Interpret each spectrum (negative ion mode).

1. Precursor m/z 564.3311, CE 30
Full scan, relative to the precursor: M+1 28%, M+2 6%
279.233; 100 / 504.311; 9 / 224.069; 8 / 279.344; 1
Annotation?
C27H51NO9P-; most likely C26H50NO7P as [M+HCOO]-. No structure assigned. (p = 1.00). RT 7.1 min.
Peak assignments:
224.069 = C7H15NO5P-
279.233 = C18H31O2-
504.311 = C25H47NO7P- (C2H4O2 lost)

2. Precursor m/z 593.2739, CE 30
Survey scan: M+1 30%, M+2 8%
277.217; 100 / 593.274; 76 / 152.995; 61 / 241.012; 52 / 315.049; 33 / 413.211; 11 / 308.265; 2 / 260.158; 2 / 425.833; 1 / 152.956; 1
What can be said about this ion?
Lipid: LPI 18:3 (C27H47O12P, [M-H]-). RT 7.5 min.
Peak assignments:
152.995 = C3H6O5P-
241.012 = C6H10O8P-
277.217 = C18H29O2-
413.211 = C21H34O6P-
593.274 = C27H46O12P- precursor

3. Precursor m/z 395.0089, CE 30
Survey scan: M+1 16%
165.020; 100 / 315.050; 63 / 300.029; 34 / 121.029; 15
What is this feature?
C16H11O10S-; most likely C16H12O10S as [M-H]-. No structure assigned. (p = 0.99). RT 5.0 min.
Peak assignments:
121.029 = C7H5O2-
165.020 = C8H5O4-
300.029 = C15H8O7-•
315.050 = C16H11O7- (SO3 lost)
Structure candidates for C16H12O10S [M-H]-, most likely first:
Rhamnetin 3-O-sulfate, COc1cc(O)c2c(=O)c(OS(=O)(=O)O)c(-c3ccc(O)c(O)c3)oc2c1 0.07
COc1cc(O)c2c(=O)c(O)c(-c3ccc(O)c(OS(=O)(=O)O)c3)oc2c1 (in silico) 0.07
not listed 0.86

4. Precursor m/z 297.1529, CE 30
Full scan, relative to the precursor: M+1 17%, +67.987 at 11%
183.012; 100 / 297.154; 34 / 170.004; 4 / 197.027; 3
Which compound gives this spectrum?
C16H25O3S-; most likely C16H26O3S as [M-H]-. No structure assigned. (p = 1.00). RT 7.0 min.
Peak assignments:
183.012 = C8H7O3S-
297.154 = C16H25O3S- precursor
Structure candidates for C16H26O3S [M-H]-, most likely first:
4-decan-3-ylbenzenesulfonic acid, CCCCCCCC(CC)c1ccc(S(=O)(=O)O)cc1 0.19
4-decan-2-ylbenzenesulfonic acid, CCCCCCCCC(C)c1ccc(S(=O)(=O)O)cc1 0.07
4-decylbenzenesulfonic acid, CCCCCCCCCCc1ccc(S(=O)(=O)O)cc1 0.05
4-decan-5-ylbenzenesulfonic acid, CCCCCC(CCCC)c1ccc(S(=O)(=O)O)cc1 0.04
C10-LAS, CCCCCCC(CCC)c1ccc(S(=O)(=O)O)cc1 0.04
not listed 0.61

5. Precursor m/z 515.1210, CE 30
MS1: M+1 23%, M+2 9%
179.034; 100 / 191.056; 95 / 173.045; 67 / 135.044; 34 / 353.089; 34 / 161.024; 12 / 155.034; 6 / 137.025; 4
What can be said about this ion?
[M-H]-, C25H24O12, O=C(C=Cc1ccc(O)c(O)c1)OC1CC(O)(C(=O)O)CC(O)C1OC(=O)C=Cc1ccc(O)c(O)c1, 3,4-di-O-caffeoylquinic acid [level 2] The isomer Isochlorogenic acid A (O=C(C=Cc1ccc(O)c(O)c1)OC1CC(O)(C(=O)O)CC(OC(=O)C=Cc2ccc(O)c(O)c2)C1O) fits about as well. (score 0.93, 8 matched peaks). RT 5.5 min.
Peak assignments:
135.044 = C8H7O2-
137.025 = C7H5O3-
155.034 = C7H7O4-
161.024 = C9H5O3-
173.045 = C7H9O5-
179.034 = C9H7O4-
191.056 = C7H11O6-
353.089 = C16H17O9-

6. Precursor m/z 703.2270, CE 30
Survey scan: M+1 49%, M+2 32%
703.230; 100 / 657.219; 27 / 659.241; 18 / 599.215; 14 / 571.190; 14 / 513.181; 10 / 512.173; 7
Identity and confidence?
Unknown. RT 6.3 min.

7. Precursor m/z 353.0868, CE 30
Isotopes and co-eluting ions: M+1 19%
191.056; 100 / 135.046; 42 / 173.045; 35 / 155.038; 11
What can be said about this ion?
[M-H]- of C16H18O9: Chlorogenic Acid, O=C(C=Cc1ccc(O)c(O)c1)OC1CC(O)(C(=O)O)CC(O)C1O, or an isomer much like it. (p = 0.94). RT 5.3 min.
Peak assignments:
135.046 = C8H7O2-
173.045 = C7H9O5-
191.056 = C7H11O6-
Structure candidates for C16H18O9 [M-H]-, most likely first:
Chlorogenic Acid, O=C(C=Cc1ccc(O)c(O)c1)OC1CC(O)(C(=O)O)CC(O)C1O 0.37
Cryptochlorogenic acid, O=C(C=Cc1ccc(O)c(O)c1)OC1C(O)CC(O)(C(=O)O)CC1O 0.12
not listed 0.51

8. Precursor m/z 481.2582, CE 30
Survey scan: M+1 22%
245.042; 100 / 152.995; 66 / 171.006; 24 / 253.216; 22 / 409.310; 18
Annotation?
LPG 16:1, C22H43O9P, [M-H]-; lysophosphatidylglycerol by its class-specific fragments. RT 7.8 min.
Peak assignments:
152.995 = C3H6O5P-
171.006 = C3H8O6P-
245.042 = C6H14O8P-
253.216 = C16H29O2-

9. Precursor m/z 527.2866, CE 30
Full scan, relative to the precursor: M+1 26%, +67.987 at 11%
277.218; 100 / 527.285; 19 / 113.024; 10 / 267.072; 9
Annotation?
C27H43O10-; most likely C27H44O10 as [M-H]-. No structure assigned. (p = 0.97). RT 6.4 min.
Peak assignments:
113.024 = C5H5O3-
267.072 = C9H15O9-
277.218 = C18H29O2-
527.285 = C27H43O10- precursor
Structure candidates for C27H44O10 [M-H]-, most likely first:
CCC=CCC=CCC=CCCCCCCCC(=O)OCC(O)COC1OC(C(=O)O)C(O)C(O)C1O (in silico) 0.13
not listed 0.87

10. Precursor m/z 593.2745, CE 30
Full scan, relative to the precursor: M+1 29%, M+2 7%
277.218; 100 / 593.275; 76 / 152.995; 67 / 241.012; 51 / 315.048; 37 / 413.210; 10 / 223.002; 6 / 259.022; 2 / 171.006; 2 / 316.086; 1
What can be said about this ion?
Lipid: LPI 18:3 (C27H47O12P, [M-H]-). The chain is known only by its carbons and double bonds. RT 7.3 min.
Peak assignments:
152.995 = C3H6O5P-
277.218 = C18H29O2-
315.048 = C9H16O10P-
413.210 = C21H34O6P-
593.275 = C27H46O12P- precursor

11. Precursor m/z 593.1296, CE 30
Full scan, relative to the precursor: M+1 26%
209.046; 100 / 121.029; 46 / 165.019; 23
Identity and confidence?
C30H25O13-; most likely C30H26O13 as [M-H]-. No structure assigned. (p = 0.91). RT 5.3 min.
Peak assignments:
121.029 = C7H5O2-
165.019 = C8H5O4-
209.046 = C10H9O5-
Structure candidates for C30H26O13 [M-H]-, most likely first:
O=C(O)c1ccc(C(=O)OCCOC(=O)c2ccc(C(=O)OCCOC(=O)c3ccc(C(=O)OCCO)cc3)cc2)cc1 0.29
not listed 0.71

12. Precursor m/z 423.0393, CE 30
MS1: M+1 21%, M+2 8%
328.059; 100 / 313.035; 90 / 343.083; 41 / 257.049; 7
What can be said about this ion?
C18H15O10S-; most likely C18H16O10S as [M-H]-. No structure assigned. (p = 0.98). RT 5.3 min.
Peak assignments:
313.035 = C16H9O7-
328.059 = C17H12O7-•
343.083 = C18H15O7- (SO3 lost)
Structure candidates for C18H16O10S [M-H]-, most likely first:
Mikanin 3-O-sulfate, COc1ccc(-c2oc3cc(OC)c(OC)c(O)c3c(=O)c2OS(=O)(=O)O)cc1 0.06
Quercetin 7,3',4'-trimethyl ether 3-sulfate, COc1cc(O)c2c(=O)c(OS(=O)(=O)O)c(-c3ccc(OC)c(OC)c3)oc2c1 0.04
COc1ccc(-c2oc3cc(OS(=O)(=O)O)c(OC)c(O)c3c(=O)c2OC)cc1 (in silico) 0.04
not listed 0.86

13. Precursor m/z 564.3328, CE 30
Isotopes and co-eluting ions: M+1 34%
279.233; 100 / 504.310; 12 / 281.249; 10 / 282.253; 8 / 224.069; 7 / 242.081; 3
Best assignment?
LPC 18:2, C26H50NO7P, [M+HCOO]-; lysophosphatidylcholine by its class-specific fragments. Double-bond position and branching are not determined. RT 7.3 min.
Peak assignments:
224.069 = C7H15NO5P-
279.233 = C18H31O2-
281.249 = C18H33O2-
504.310 = C25H47NO7P- (C2H4O2 lost)

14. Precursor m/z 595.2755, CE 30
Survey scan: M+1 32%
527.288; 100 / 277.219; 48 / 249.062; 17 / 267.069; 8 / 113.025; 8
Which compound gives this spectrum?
C28H44NaO12-; most likely C27H44O10 as [M-H+HCOONa]-. No structure assigned. Another ion of the same compound would help confirm this. (p = 0.91). RT 6.4 min.
Peak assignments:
113.025 = C5H5O3-
249.062 = C9H13O8-
267.069 = C7H16NaO9-
527.288 = C27H43O10- (CHNaO2 lost)

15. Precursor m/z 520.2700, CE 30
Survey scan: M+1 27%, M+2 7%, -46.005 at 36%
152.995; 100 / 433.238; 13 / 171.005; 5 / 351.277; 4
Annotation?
The ion is C24H43NO9P-. (p = 1.00). RT 7.6 min.
Peak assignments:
152.995 = C3H6O5P-
171.005 = C3H8O6P-

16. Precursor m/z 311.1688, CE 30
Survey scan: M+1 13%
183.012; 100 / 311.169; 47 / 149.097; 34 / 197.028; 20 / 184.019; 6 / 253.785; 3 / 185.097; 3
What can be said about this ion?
C17H27O3S-; most likely C17H28O3S as [M-H]-. No structure assigned. Class: Benzene and substituted derivatives. (p = 0.94). RT 7.3 min.
Peak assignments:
149.097 = C10H13O-
183.012 = C8H7O3S-
197.028 = C9H9O3S-
311.169 = C17H27O3S- precursor
Structure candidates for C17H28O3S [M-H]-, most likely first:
4-undecan-6-ylbenzenesulfonic acid, CCCCCC(CCCCC)c1ccc(S(=O)(=O)O)cc1 0.07
4-undecan-3-ylbenzenesulfonic acid, CCCCCCCCC(CC)c1ccc(S(=O)(=O)O)cc1 0.04
C11-LAS, CCCCCCC(CCCC)c1ccc(S(=O)(=O)O)cc1 0.03
not listed 0.86

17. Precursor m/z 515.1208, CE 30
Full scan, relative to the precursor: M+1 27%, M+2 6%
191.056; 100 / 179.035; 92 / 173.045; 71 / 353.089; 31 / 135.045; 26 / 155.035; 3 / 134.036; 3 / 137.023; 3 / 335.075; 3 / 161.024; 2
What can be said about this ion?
Putatively 3,4-di-O-caffeoylquinic acid (C25H24O12, [M-H]-): O=C(C=Cc1ccc(O)c(O)c1)OC1CC(O)(C(=O)O)CC(O)C1OC(=O)C=Cc1ccc(O)c(O)c1 Could also be Isochlorogenic acid A (O=C(C=Cc1ccc(O)c(O)c1)OC1CC(O)(C(=O)O)CC(OC(=O)C=Cc2ccc(O)c(O)c2)C1O). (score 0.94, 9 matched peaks). RT 5.1 min.
Peak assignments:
135.045 = C8H7O2-
155.035 = C7H7O4-
161.024 = C9H5O3-
173.045 = C7H9O5-
179.035 = C9H7O4-
191.056 = C7H11O6-
335.075 = C16H15O8-
353.089 = C16H17O9-

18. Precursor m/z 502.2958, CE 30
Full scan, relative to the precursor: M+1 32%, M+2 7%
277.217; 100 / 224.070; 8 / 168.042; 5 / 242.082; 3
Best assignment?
C25H45NO7P-; most likely C25H46NO7P as [M-H]-. No structure assigned. (p = 0.99). RT 6.7 min.
Peak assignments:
224.070 = C7H15NO5P-
277.217 = C18H29O2-
Structure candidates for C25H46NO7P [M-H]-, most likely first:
CCC=CCC=CCC=CCCCCCCCC(=O)OCC(O)COP(=O)(O)OCCN(C)C 0.43
not listed 0.57

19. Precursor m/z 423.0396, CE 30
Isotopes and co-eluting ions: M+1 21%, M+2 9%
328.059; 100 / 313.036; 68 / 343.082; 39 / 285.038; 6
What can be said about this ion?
C18H15O10S-; most likely C18H16O10S as [M-H]-. No structure assigned. (p = 0.98). RT 5.1 min.
Peak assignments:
313.036 = C16H9O7-
328.059 = C17H12O7-•
343.082 = C18H15O7- (SO3 lost)
Structure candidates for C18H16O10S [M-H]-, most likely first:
Mikanin 3-O-sulfate, COc1ccc(-c2oc3cc(OC)c(OC)c(O)c3c(=O)c2OS(=O)(=O)O)cc1 0.06
Quercetin 7,3',4'-trimethyl ether 3-sulfate, COc1cc(O)c2c(=O)c(OS(=O)(=O)O)c(-c3ccc(OC)c(OC)c3)oc2c1 0.04
COc1ccc(-c2oc3cc(OS(=O)(=O)O)c(OC)c(O)c3c(=O)c2OC)cc1 (in silico) 0.04
not listed 0.86

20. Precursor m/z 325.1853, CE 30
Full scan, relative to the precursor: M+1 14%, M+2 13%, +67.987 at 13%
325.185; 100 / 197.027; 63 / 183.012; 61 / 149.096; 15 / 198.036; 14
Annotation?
C18H29O3S-; most likely C18H30O3S as [M-H]-. No structure assigned. Class: Benzene and substituted derivatives. (p = 0.98). RT 7.5 min.
Peak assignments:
149.096 = C10H13O-
183.012 = C8H7O3S-
197.027 = C9H9O3S-
198.036 = C9H10O3S-•
325.185 = C18H29O3S- precursor
Structure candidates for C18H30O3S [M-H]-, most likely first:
Dodecylbenzenesulfonic acid, CCCCCCCCCCCCc1ccc(S(=O)(=O)O)cc1 0.30
4-dodecan-3-ylbenzenesulfonic acid, CCCCCCCCCC(CC)c1ccc(S(=O)(=O)O)cc1 0.05
not listed 0.65

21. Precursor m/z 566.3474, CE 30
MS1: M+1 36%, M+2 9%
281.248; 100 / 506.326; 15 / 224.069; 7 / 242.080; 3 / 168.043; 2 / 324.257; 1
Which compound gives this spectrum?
LPC 18:1, C26H52NO7P, [M+HCOO]-; lysophosphatidylcholine by its class-specific fragments. The chain is known only by its carbons and double bonds. RT 7.5 min.
Peak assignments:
224.069 = C7H15NO5P-
281.248 = C18H33O2-
506.326 = C25H49NO7P- (C2H4O2 lost)

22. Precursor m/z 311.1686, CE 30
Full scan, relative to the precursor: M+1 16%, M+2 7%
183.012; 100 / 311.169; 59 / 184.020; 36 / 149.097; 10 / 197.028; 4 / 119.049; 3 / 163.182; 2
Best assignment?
C17H27O3S-; most likely C17H28O3S as [M-H]-. No structure assigned. (p = 0.98). RT 7.9 min.
Peak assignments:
149.097 = C10H13O-
183.012 = C8H7O3S-
184.020 = C8H8O3S-•
311.169 = C17H27O3S- precursor
Structure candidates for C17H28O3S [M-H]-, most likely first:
4-undecan-3-ylbenzenesulfonic acid, CCCCCCCCC(CC)c1ccc(S(=O)(=O)O)cc1 0.13
4-undecan-6-ylbenzenesulfonic acid, CCCCCC(CCCCC)c1ccc(S(=O)(=O)O)cc1 0.11
C11-LAS, CCCCCCC(CCCC)c1ccc(S(=O)(=O)O)cc1 0.07
4-undecan-2-ylbenzenesulfonic acid, CCCCCCCCCC(C)c1ccc(S(=O)(=O)O)cc1 0.07
not listed 0.62

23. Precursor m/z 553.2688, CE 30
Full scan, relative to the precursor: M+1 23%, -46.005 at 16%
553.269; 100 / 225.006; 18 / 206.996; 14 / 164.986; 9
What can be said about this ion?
The ion is C25H45O11S-. Class: Glycerolipids. (p = 0.98). RT 7.7 min.
Peak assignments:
164.986 = C4H5O5S-
206.996 = C6H7O6S-
225.006 = C6H9O7S-
553.269 = C25H45O11S- precursor

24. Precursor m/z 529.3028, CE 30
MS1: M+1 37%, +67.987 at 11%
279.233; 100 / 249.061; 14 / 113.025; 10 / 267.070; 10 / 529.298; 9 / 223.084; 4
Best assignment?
C27H45O10-; most likely C27H46O10 as [M-H]-. No structure assigned. (p = 0.95). RT 6.8 min.
Peak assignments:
113.025 = C5H5O3-
249.061 = C9H13O8-
267.070 = C9H15O9-
279.233 = C18H31O2-
529.298 = C27H45O10- precursor
Structure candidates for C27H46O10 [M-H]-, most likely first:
CCCCCC=CCC=CCCCCCCCC(=O)OCC(O)COC1OC(C(=O)O)C(O)C(O)C1O 0.16
not listed 0.84

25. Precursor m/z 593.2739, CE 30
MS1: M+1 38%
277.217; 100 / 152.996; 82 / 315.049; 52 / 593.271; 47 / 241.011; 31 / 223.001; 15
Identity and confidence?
Lipid: LPI 18:3 (C27H47O12P, [M-H]-). RT 7.0 min.
Peak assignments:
152.996 = C3H6O5P-
223.001 = C6H8O7P-
241.011 = C6H10O8P-
277.217 = C18H29O2-
593.271 = C27H46O12P- precursor

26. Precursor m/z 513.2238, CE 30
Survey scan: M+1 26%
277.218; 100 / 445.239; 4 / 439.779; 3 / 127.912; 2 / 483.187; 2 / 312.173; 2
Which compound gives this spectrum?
C23H39NaO9P-; most likely C22H39O7P as [M-H+HCOONa]-. No structure assigned. Another ion of the same compound would help confirm this. (p = 0.91). RT 7.8 min.
Peak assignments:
277.218 = C18H29O2-

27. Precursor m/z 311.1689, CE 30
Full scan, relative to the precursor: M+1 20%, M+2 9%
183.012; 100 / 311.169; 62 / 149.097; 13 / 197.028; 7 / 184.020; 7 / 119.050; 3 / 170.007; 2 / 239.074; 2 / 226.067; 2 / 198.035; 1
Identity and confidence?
The ion is C17H27O3S-. (p = 1.00). RT 7.5 min.
Peak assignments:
149.097 = C10H13O-
183.012 = C8H7O3S-
197.028 = C9H9O3S-
311.169 = C17H27O3S- precursor

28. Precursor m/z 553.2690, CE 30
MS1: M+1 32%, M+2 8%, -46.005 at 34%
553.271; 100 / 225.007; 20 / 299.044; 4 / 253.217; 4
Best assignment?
The ion is C25H45O11S-. (p = 0.98). RT 7.4 min.
Peak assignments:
225.007 = C6H9O7S-
253.217 = C16H29O2-
299.044 = C9H15O9S-
553.271 = C25H45O11S- precursor

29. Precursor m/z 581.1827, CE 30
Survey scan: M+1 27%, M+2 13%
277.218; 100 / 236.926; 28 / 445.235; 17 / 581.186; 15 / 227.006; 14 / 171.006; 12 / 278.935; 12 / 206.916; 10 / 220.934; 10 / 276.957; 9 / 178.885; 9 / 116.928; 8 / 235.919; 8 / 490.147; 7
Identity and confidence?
Not annotated. RT 7.9 min.

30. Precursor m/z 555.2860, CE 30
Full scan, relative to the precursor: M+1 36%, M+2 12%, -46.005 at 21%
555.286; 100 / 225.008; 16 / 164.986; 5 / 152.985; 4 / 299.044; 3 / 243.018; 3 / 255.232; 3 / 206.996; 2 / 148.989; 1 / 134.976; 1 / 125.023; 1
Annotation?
The ion is C25H47O11S-. Class: Glycerolipids. (p = 0.99). RT 7.9 min.
Peak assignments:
134.976 = C3H3O4S-
152.985 = C3H5O5S-
164.986 = C4H5O5S-
206.996 = C6H7O6S-
225.008 = C6H9O7S-
243.018 = C6H11O8S-
255.232 = C16H31O2-
299.044 = C9H15O9S-
555.286 = C25H47O11S- precursor

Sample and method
Organism or sample type: Ipomoea batatas
Instrument: Shimadzu LCMS-9030
Preparation in this study: Leaves ground in liquid nitrogen, extracted with 80% ice-cold methanol, sonicated, centrifuged, filtered (0.22 µm). Reversed-phase C18 UHPLC, Shimadzu LCMS-9030 qTOF, negative mode.
Material: leaves
Method: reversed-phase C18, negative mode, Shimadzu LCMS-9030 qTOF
Strain: Atacama
Extract: 80% methanol
Run details: chromatography: Reversed phase; Shim pack Velox C18 (100 x 2.1 mm, 2.7 um)
Dataset: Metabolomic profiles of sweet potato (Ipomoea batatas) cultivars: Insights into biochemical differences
